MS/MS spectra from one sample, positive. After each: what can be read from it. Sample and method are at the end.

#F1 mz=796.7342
579.5341 (39), 551.5023 (570, C35H67O4+), 523.4710 (999, C33H63O4+), 495.4403 (99, C31H59O4+), 239.2367 (106, C16H31O+), 211.2054 (74, C14H27O+), 137.1324 (36), 123.1166 (51, C9H15+), 111.1166 (25), 109.1009 (77, C8H13+), 97.1008 (34), 95.0852 (94, C7H11+)
ID: triacylglycerol; TG 46:0; C49H94O6; [M+NH4]+. RT = 70.5 min

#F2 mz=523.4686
523.4706 (999, C33H63O4+ precursor), 239.2365 (152, C16H31O+), 221.2258 (32, C16H29+), 211.2053 (224, C14H27O+), 193.1950 (40, C14H25+), 165.1633 (22), 151.1480 (43, C11H19+), 137.1323 (119, C10H17+), 125.1324 (25, C9H17+), 123.1165 (249, C9H15+), 111.1165 (103, C8H15+), 109.1009 (411, C8H13+), 97.1008 (156, C7H13+), 95.0851 (556, C7H11+)
ID: Composition C33H63O4+; not identified further. Likely class: Glycerolipids. (p = 0.96). RT = 70.6 min

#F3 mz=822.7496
577.5176 (484, C37H69O4+), 551.5018 (361, C35H67O4+), 549.4866 (999, C35H65O4+), 523.4706 (524, C33H63O4+), 521.4550 (54, C33H61O4+), 313.2729 (54, C19H37O3+), 265.2519 (74, C18H33O+), 239.2364 (119, C16H31O+), 211.2052 (54, C14H27O+), 135.1166 (49, C10H15+), 123.1165 (77, C9H15+), 109.1009 (104, C8H13+), 97.1007 (57, C7H13+), 95.0851 (128, C7H11+)
ID: Lipid: TG 48:1 (C51H96O6, [M+NH4]+). RT = 70.6 min

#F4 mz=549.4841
549.4867 (999, C35H65O4+ precursor), 239.2366 (97, C16H31O+), 237.2209 (123, C16H29O+), 219.2104 (104, C16H27+), 211.2053 (102, C14H27O+), 149.1323 (130, C11H17+), 137.1322 (147, C10H17+), 135.1166 (276, C10H15+), 123.1166 (230, C9H15+), 121.1010 (261, C9H13+), 111.1165 (142, C8H15+), 109.1008 (407, C8H13+), 97.1007 (236, C7H13+), 95.0851 (550, C7H11+)
ID: Composition C35H65O4+; not identified further. Likely class: Glycerolipids. (p = 0.99). RT = 70.6 min

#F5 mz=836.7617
591.5331 (310, C38H71O4+), 577.5179 (706, C37H69O4+), 565.5184 (223, C36H69O4+), 563.5025 (959, C36H67O4+), 549.4868 (457, C35H65O4+), 537.4869 (999, C34H65O4+), 311.2357 (93, C22H31O+), 265.2530 (131, C18H33O+), 137.1323 (104, C10H17+), 123.1166 (136, C9H15+), 121.1007 (80, C9H13+), 111.1165 (110, C8H15+), 109.1009 (184, C8H13+), 95.0851 (207, C7H11+)
ID: Lipid: TG 49:1 (C52H98O6, [M+NH4]+). RT = 70.7 min

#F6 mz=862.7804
845.9135 (359), 844.9086 (469), 606.6541 (833, C41H84NO+), 563.5019 (999, C36H67O4+), 550.5829 (296), 311.2356 (838, C22H31O+), 265.2538 (481), 135.1158 (329, C10H15+), 123.1176 (288, C9H15+), 121.1010 (488, C9H13+), 111.1156 (290), 109.1011 (459, C8H13+), 97.1005 (523, C7H13+), 95.0853 (881, C7H11+)
ID: Composition C54H104NO6+; not identified further. (p = 0.98). RT = 70.8 min

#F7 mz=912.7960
203.1793 (525, C15H23+), 147.1169 (327, C11H15+), 145.1012 (380, C11H13+), 135.1168 (358, C10H15+), 133.1012 (582, C10H13+), 131.0855 (578, C10H11+), 121.1011 (456, C9H13+), 119.0854 (714, C9H11+), 117.0698 (417, C9H9+), 109.1010 (673, C8H13+), 105.0697 (554, C8H9+), 95.0853 (999, C7H11+), 93.0696 (405, C7H9+), 91.0539 (785, C7H7+)
ID: Ion C58H106NO6+, likely [M+NH4]+ of C58H102O6; structure open. Likely class: Glycerolipids. (p = 0.96). RT = 70.8 min

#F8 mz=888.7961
618.5532 (85), 604.5377 (494), 603.5343 (409, C39H71O4+), 590.5220 (999), 589.5181 (948, C38H69O4+), 575.5026 (79, C37H67O4+), 265.2526 (214, C18H33O+), 251.2364 (112, C17H31O+), 149.1326 (92, C11H17+), 135.1168 (165, C10H15+), 121.1010 (155, C9H13+), 109.1010 (143, C8H13+), 97.1008 (116, C7H13+), 95.0852 (173, C7H11+)
ID: Lipid: TG 53:3 (C56H102O6, [M+NH4]+). RT = 70.9 min

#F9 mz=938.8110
921.8160 (999, C60H107NO5+•), 903.8496 (64), 665.6040 (126), 653.6077 (98, C41H81O5+), 651.5853 (219), 639.5849 (290), 637.5835 (107), 625.5834 (187), 617.6333 (388), 605.6192 (45), 591.6067 (486, C40H79O2+), 313.2297 (74), 295.2152 (29), 287.1965 (36)
ID: Composition C60H108NO6+; not identified further. Likely class: Glycerolipids. (p = 0.93). RT = 70.9 min

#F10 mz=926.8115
654.5539 (520), 626.5216 (643), 606.5531 (999), 605.5504 (555, C39H73O4+), 580.5375 (529), 579.5340 (306, C37H71O4+), 341.3045 (379, C21H41O3+), 339.2891 (303, C21H39O3+), 203.1792 (544, C15H23+), 133.1011 (364, C10H13+), 131.0854 (341, C10H11+), 119.0853 (340, C9H11+), 109.1010 (341, C8H13+), 95.0852 (523, C7H11+)
ID: Level 3: TG 56:5 | C59H104O6 | [M+NH4]+. RT = 71.2 min

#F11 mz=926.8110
653.5496 (261, C43H73O4+), 625.5186 (463, C41H69O4+), 606.5530 (257), 605.5503 (999, C39H73O4+), 579.5344 (348, C37H71O4+), 341.3047 (436, C21H41O3+), 339.2893 (345, C21H39O3+), 203.1792 (500, C15H23+), 133.1011 (276, C10H13+), 119.0854 (285, C9H11+), 109.1010 (260, C8H13+), 105.0696 (230, C8H9+), 95.0852 (342, C7H11+), 91.0539 (260, C7H7+)
ID: triacylglycerol; TG 56:5; C59H104O6; [M+NH4]+. RT = 71.2 min

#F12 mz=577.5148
577.5181 (999, C37H69O4+ precursor), 265.2524 (161, C18H33O+), 247.2417 (79, C18H31+), 239.2368 (115, C16H31O+), 151.1481 (49, C11H19+), 149.1324 (73, C11H17+), 137.1323 (66, C10H17+), 135.1167 (142, C10H15+), 123.1166 (122, C9H15+), 121.1011 (123, C9H13+), 111.1165 (70, C8H15+), 109.1009 (235, C8H13+), 97.1008 (154, C7H13+), 95.0852 (329, C7H11+)
ID: Composition C37H69O4+; not identified further. Likely class: Glycerolipids. (p = 1.00). RT = 71.3 min

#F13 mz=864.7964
605.5441 (69), 591.5331 (827, C38H71O4+), 577.5180 (895, C37H69O4+), 565.5185 (999, C36H69O4+), 563.5015 (117, C36H67O4+), 311.2365 (469, C22H31O+), 293.2262 (74, C22H29+), 265.2522 (142, C18H33O+), 239.2362 (95, C16H31O+), 137.1317 (81, C10H17+), 123.1163 (106, C9H15+), 109.1009 (146, C8H13+), 97.1008 (76, C7H13+), 95.0852 (210, C7H11+)
ID: triacylglycerol; TG 51:1; C54H102O6; [M+NH4]+. RT = 71.4 min

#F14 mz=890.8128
617.5536 (136), 603.5331 (378, C39H71O4+), 591.5334 (999, C38H71O4+), 577.5179 (189, C37H69O4+), 563.5482 (83), 311.2363 (566, C22H31O+), 293.2252 (63, C22H29+), 265.2523 (132, C18H33O+), 213.1639 (78, C16H21+), 135.1172 (71, C10H15+), 121.1011 (70, C9H13+), 109.1006 (126, C8H13+), 97.1009 (112, C7H13+), 95.0853 (131, C7H11+)
ID: Level 3: TG 53:2 | C56H104O6 | [M+NH4]+. RT = 71.5 min

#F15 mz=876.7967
605.5501 (101, C39H73O4+), 603.5341 (529, C39H71O4+), 579.5339 (154, C37H71O4+), 577.5182 (999, C37H69O4+), 575.5034 (199, C37H67O4+), 339.2893 (73, C21H39O3+), 313.2734 (93, C19H37O3+), 265.2523 (131, C18H33O+), 239.2367 (68, C16H31O+), 135.1168 (67, C10H15+), 121.1011 (60, C9H13+), 109.1010 (107, C8H13+), 97.1008 (61, C7H13+), 95.0852 (122, C7H11+)
ID: triacylglycerol; TG 52:2; C55H102O6; [M+NH4]+. RT = 71.5 min

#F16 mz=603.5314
603.5338 (999, C39H71O4+ precursor), 265.2524 (352, C18H33O+), 247.2418 (170, C18H31+), 163.1480 (99, C12H19+), 149.1324 (214, C11H17+), 135.1167 (405, C10H15+), 123.1166 (207, C9H15+), 121.1010 (400, C9H13+), 111.1165 (155, C8H15+), 109.1009 (461, C8H13+), 107.0852 (138, C8H11+), 97.1008 (316, C7H13+), 95.0852 (612, C7H11+), 93.0695 (136, C7H9+)
ID: Composition C39H71O4+; not identified further. (p = 1.00). RT = 71.5 min

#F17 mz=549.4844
549.4873 (999, C35H65O4+ precursor), 265.2524 (89, C18H33O+), 239.2366 (76, C16H31O+), 237.2216 (107, C16H29O+), 211.2057 (96, C14H27O+), 149.1324 (120, C11H17+), 137.1325 (135, C10H17+), 135.1168 (248, C10H15+), 123.1167 (225, C9H15+), 121.1011 (245, C9H13+), 111.1167 (140, C8H15+), 109.1010 (366, C8H13+), 97.1009 (223, C7H13+), 95.0853 (544, C7H11+)
ID: Composition C35H65O4+; not identified further. Likely class: Glycerolipids. (p = 0.99). RT = 71.8 min

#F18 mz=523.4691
523.4707 (999, C33H63O4+ precursor), 239.2366 (141, C16H31O+), 221.2257 (27, C16H29+), 211.2053 (202, C14H27O+), 193.1949 (31, C14H25+), 165.1643 (16), 151.1480 (42, C11H19+), 137.1324 (122, C10H17+), 125.1325 (23, C9H17+), 123.1166 (249, C9H15+), 111.1166 (99, C8H15+), 109.1009 (351, C8H13+), 97.1008 (146, C7H13+), 95.0852 (541, C7H11+)
ID: Composition C33H63O4+; not identified further. (p = 0.96). RT = 71.8 min

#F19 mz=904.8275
632.5687 (206), 631.5672 (337, C41H75O4+), 606.5526 (436), 605.5504 (999, C39H73O4+), 604.5345 (185), 603.5319 (347, C39H71O4+), 578.5203 (161), 577.5164 (469, C37H69O4+), 265.2522 (194, C18H33O+), 135.1165 (135, C10H15+), 123.1167 (122, C9H15+), 109.1010 (149, C8H13+), 97.1009 (120, C7H13+), 95.0851 (195, C7H11+)
ID: triacylglycerol; TG 54:2; C57H106O6; [M+NH4]+. RT = 71.8 min

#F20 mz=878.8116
607.5660 (64, C39H75O4+), 605.5500 (967, C39H73O4+), 579.5339 (999, C37H71O4+), 577.5183 (993, C37H69O4+), 551.5025 (88, C35H67O4+), 313.2739 (59, C19H37O3+), 267.2680 (69, C18H35O+), 265.2524 (135, C18H33O+), 239.2368 (117, C16H31O+), 135.1166 (61, C10H15+), 123.1167 (87, C9H15+), 109.1009 (142, C8H13+), 97.1008 (83, C7H13+), 95.0852 (181, C7H11+)
ID: triacylglycerol; TG 52:1; C55H104O6; [M+NH4]+. RT = 72.1 min

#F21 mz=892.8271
619.5647 (656, C40H75O4+), 605.5502 (808, C39H73O4+), 593.5499 (906, C38H73O4+), 591.5341 (999, C38H71O4+), 579.5360 (249, C37H71O4+), 577.5170 (296, C37H69O4+), 565.5117 (134), 311.2362 (366, C22H31O+), 265.2525 (136, C18H33O+), 137.1323 (88, C10H17+), 123.1168 (128, C9H15+), 109.1009 (215, C8H13+), 97.1008 (148, C7H13+), 95.0853 (270, C7H11+)
ID: Lipid: TG 53:1 (C56H106O6, [M+NH4]+). RT = 72.2 min

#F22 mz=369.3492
369.3509 (999, C27H45+ precursor), 287.2730 (53, C21H35+ loss of C6H10), 259.2415 (81, C19H31+), 257.2258 (59, C19H29+), 243.2104 (68, C18H27+), 215.1790 (69, C16H23+), 189.1635 (56, C14H21+), 175.1479 (83, C13H19+), 161.1323 (173, C12H17+), 149.1323 (73, C11H17+), 147.1167 (196, C11H15+), 135.1166 (135, C10H15+), 109.1009 (95, C8H13+), 95.0851 (72, C7H11+)
ID: Composition C27H45+; not identified further. Likely class: Steroids and steroid derivatives. (p = 1.00). RT = 72.2 min

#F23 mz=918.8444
900.9879 (333), 662.7173 (266, C45H92NO+), 635.5368 (273), 619.5730 (505), 606.6558 (354, C41H84NO+), 311.2370 (930, C22H31O+), 283.2410 (311, C21H31+), 213.1597 (307), 135.1167 (464, C10H15+), 123.1166 (433, C9H15+), 121.1011 (590, C9H13+), 109.1008 (766, C8H13+), 97.1011 (514, C7H13+), 95.0853 (999, C7H11+)
ID: Composition C58H112NO6+; not identified further. Likely class: Glycerolipids. (p = 0.99). RT = 72.2 min

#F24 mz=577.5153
577.5177 (999, C37H69O4+ precursor), 265.2521 (167, C18H33O+), 247.2414 (78, C18H31+), 239.2366 (118, C16H31O+), 151.1480 (50, C11H19+), 149.1322 (77, C11H17+), 137.1322 (60, C10H17+), 135.1166 (146, C10H15+), 123.1166 (131, C9H15+), 121.1010 (128, C9H13+), 111.1165 (76, C8H15+), 109.1009 (266, C8H13+), 97.1008 (150, C7H13+), 95.0851 (345, C7H11+)
ID: Composition C37H69O4+; not identified further. Likely class: Glycerolipids. (p = 1.00). RT = 72.3 min

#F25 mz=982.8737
681.5825 (248, C45H77O4+), 661.6119 (999, C43H81O4+), 653.5493 (205, C43H73O4+), 635.5960 (418, C41H79O4+), 625.5173 (197, C41H69O4+), 269.2253 (228, C20H29+), 203.1789 (453, C15H23+), 133.1011 (311, C10H13+), 131.0852 (223, C10H11+), 119.0853 (294, C9H11+), 109.1011 (257, C8H13+), 105.0693 (200, C8H9+), 95.0850 (357, C7H11+), 91.0537 (205, C7H7+)
ID: Level 3: TG 60:5 | C63H112O6 | [M+NH4]+. RT = 72.6 min

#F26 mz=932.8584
659.5963 (391, C43H79O4+), 634.5876 (67), 633.5808 (999, C41H77O4+), 631.5651 (427, C41H75O4+), 605.5500 (496, C39H73O4+), 603.5341 (167, C39H71O4+), 577.5173 (287, C37H69O4+), 549.4839 (81), 265.2521 (180, C18H33O+), 135.1167 (90, C10H15+), 121.1009 (78, C9H13+), 109.1009 (134, C8H13+), 97.1007 (103, C7H13+), 95.0851 (182, C7H11+)
ID: Level 3: TG 56:2 | C59H110O6 | [M+NH4]+. Only the total of carbons and double bonds is known. RT = 72.6 min

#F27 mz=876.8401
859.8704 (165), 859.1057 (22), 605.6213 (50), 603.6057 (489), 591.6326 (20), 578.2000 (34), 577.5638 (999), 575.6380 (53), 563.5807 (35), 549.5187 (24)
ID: Unassigned. RT = 72.7 min

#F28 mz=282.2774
282.2788 (999, C18H36NO+ precursor), 265.2525 (385, C18H33O+ loss of NH3), 247.2419 (517, C18H31+ loss of H2O + NH3), 163.1481 (142), 149.1324 (223, C11H17+), 135.1167 (274, C10H15+), 128.1069 (179, C7H14NO+), 121.1011 (187, C9H13+), 114.0912 (235, C6H12NO+), 111.1166 (237, C8H15+), 109.1009 (161, C8H13+), 100.0754 (156, C5H10NO+), 97.1009 (339, C7H13+), 95.0852 (186, C7H11+)
ID: [M+H]+ of FA 18:1 amide, C18H35NO; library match, given at the level the spectrum supports. Belongs to fatty acid amide. RT = 72.8 min

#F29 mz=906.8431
635.5961 (90, C41H79O4+), 633.5809 (414, C41H77O4+), 607.5645 (677, C39H75O4+), 606.5510 (68), 605.5494 (999, C39H73O4+), 579.5331 (149, C37H71O4+), 577.5179 (262, C37H69O4+), 549.4863 (65, C35H65O4+), 265.2523 (103, C18H33O+), 184.0730 (95), 123.1166 (87, C9H15+), 109.1009 (135, C8H13+), 97.1008 (98, C7H13+), 95.0852 (155, C7H11+)
ID: [M+NH4]+ of TG 54:1, C57H108O6 (rule-based lipid annotation). RT = 72.8 min

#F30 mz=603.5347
603.5334 (745, C39H71O4+ precursor), 265.2524 (412, C18H33O+), 247.2419 (233, C18H31+), 163.1479 (136, C12H19+), 149.1324 (293, C11H17+), 135.1167 (634, C10H15+), 123.1167 (317, C9H15+), 121.1011 (619, C9H13+), 111.1166 (328, C8H15+), 109.1010 (704, C8H13+), 107.0853 (201, C8H11+), 97.1009 (573, C7H13+), 95.0852 (999, C7H11+), 93.0695 (213, C7H9+)
ID: Composition C39H71O4+; not identified further. Likely class: Glycerolipids. (p = 1.00). RT = 72.9 min

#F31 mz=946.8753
647.5980 (346, C42H79O4+), 265.2522 (178, C18H33O+), 149.1324 (205, C11H17+), 137.1323 (186, C10H17+), 135.1167 (441, C10H15+), 123.1167 (327, C9H15+), 121.1010 (427, C9H13+), 111.1166 (253, C8H15+), 109.1009 (674, C8H13+), 107.0852 (160, C8H11+), 100.1117 (184), 97.1008 (504, C7H13+), 95.0852 (999, C7H11+), 93.0695 (160, C7H9+)
ID: Composition C60H116NO6+; not identified further. Likely class: Glycerolipids. (p = 0.99). RT = 73.0 min

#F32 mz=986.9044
713.6417 (51, C47H85O4+), 687.6271 (999, C45H83O4+), 659.6051 (82), 631.5680 (93, C41H75O4+), 603.5339 (469, C39H71O4+), 591.2062 (41), 577.5165 (49, C37H69O4+), 349.3430 (53), 265.2521 (143, C18H33O+), 135.1158 (56, C10H15+), 121.1012 (48, C9H13+), 109.1010 (80, C8H13+), 97.1002 (65, C7H13+), 95.0849 (133, C7H11+)
ID: triacylglycerol; TG 60:3; C63H116O6; [M+NH4]+. Only the total of carbons and double bonds is known. RT = 73.1 min

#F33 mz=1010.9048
737.6432 (171, C49H85O4+), 689.6437 (999, C45H85O4+), 663.6276 (439, C43H83O4+), 625.5172 (399, C41H69O4+), 425.3976 (226, C27H53O3+), 339.2888 (179, C21H39O3+), 269.2260 (188, C20H29+), 203.1787 (463, C15H23+), 133.1010 (334, C10H13+), 131.0849 (187, C10H11+), 119.0853 (273, C9H11+), 109.1010 (214, C8H13+), 95.0851 (370, C7H11+), 91.0538 (203, C7H7+)
ID: Lipid: TG 62:5 (C65H116O6, [M+NH4]+). RT = 73.2 min

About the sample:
Source: Homo sapiens
Acquired on: LTQ Orbitrap Velos
Study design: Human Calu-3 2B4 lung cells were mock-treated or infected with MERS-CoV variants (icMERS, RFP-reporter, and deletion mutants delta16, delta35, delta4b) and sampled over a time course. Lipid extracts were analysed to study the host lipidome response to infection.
Time: 18 hours
Material: Calu-3 2B4 cells
Treatment: MERS-CoV delta16 mutant infection
Method: lipidomics, positive mode
Dataset: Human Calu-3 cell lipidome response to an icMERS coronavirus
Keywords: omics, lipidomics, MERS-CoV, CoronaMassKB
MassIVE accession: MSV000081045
